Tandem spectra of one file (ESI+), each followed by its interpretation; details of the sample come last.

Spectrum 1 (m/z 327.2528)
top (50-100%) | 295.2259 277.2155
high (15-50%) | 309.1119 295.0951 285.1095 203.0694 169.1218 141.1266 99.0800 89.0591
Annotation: Likely formula C19H34O4 ([M+H]+, ion C19H35O4+). It comes off at 8.7 min.
Chance of each structure for C19H34O4 [M+H]+: CCCCCC(=O)CCCC(=O)CCCCCCCC(=O)OC (in silico) (0.08) | methyl 9,12-dioxooctadecanoate, CCCCCCC(=O)CCC(=O)CCCCCCCC(=O)OC (0.05) | something else (0.87)

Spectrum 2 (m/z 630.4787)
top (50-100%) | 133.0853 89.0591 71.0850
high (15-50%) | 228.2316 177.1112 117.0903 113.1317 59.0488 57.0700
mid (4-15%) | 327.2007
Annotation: Ion formula C31H68NO11+; adduct and structure open. It comes off at 9.7 min.

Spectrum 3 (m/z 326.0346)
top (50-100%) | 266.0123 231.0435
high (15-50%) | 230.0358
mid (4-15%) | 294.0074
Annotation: Likely formula C15H13Cl2NO3 ([M+H]+, ion C15H14Cl2NO3+). It comes off at 8.5 min.
Chance of each structure for C15H13Cl2NO3 [M+H]+: COC(=O)Cc1ccccc1Nc1c(Cl)cc(O)cc1Cl (in silico) (0.08) | methyl 2-[2-(2,6-dichloroanilino)-5-hydroxyphenyl]acetate, COC(=O)Cc1cc(O)ccc1Nc1c(Cl)cccc1Cl (in silico) (0.04) | COC(=O)Cc1ccccc1Nc1c(Cl)ccc(O)c1Cl (in silico) (0.04) | something else (0.84)

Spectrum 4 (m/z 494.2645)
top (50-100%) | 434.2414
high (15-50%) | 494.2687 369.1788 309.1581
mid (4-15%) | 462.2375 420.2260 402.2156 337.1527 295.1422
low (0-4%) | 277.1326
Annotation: Likely formula C28H35N3O5 ([M+H]+, ion C28H36N3O5+). It comes off at 8.9 min.

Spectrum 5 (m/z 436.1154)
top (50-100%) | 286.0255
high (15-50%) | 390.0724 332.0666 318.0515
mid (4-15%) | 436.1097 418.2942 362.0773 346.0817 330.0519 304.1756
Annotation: Likely formula C21H22ClNO7 ([M+H]+, ion C21H23ClNO7+). It comes off at 8.5 min.
Chance of each structure for C21H22ClNO7 [M+H]+: CCOC(=O)c1c(COCC(=O)OC)nc(C)c(C(=O)OC)c1-c1ccccc1Cl (in silico) (0.19) | CCOC(=O)c1c(C)nc(COCC(=O)O)c(C(=O)OCC)c1-c1ccccc1Cl (in silico) (0.03) | something else (0.78)

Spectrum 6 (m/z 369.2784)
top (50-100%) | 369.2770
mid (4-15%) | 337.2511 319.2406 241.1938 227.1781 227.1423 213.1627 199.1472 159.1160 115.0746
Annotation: Ion formula C25H37O2+; adduct and structure open. It comes off at 8.8 min.

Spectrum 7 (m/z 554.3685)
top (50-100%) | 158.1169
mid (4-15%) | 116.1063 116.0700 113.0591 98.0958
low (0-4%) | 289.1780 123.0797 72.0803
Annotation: Ion formula C30H52NO8+; adduct and structure open. Likely class: Organooxygen compounds. It comes off at 8.5 min.

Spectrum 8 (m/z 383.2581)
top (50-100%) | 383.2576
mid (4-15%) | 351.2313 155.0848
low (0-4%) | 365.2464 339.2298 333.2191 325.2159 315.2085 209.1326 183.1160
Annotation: Ion formula C25H35O3+; adduct and structure open. It comes off at 9.2 min.

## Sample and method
Source given for the study: environmental samples
Acquired on: LTQ Orbitrap Elite
Preparation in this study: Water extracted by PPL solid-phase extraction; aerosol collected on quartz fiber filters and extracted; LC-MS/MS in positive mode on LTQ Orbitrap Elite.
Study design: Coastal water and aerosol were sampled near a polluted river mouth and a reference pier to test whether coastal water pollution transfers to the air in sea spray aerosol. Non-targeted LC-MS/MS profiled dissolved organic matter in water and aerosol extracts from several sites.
Extract: PPL solid-phase extraction
Method: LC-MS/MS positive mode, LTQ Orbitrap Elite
Latitude and longitude as deposited: 32.55 N, 117.08 W
Site: Tijuana River
Setting: river water (Tijuana River)
Material: seawater or river water
Data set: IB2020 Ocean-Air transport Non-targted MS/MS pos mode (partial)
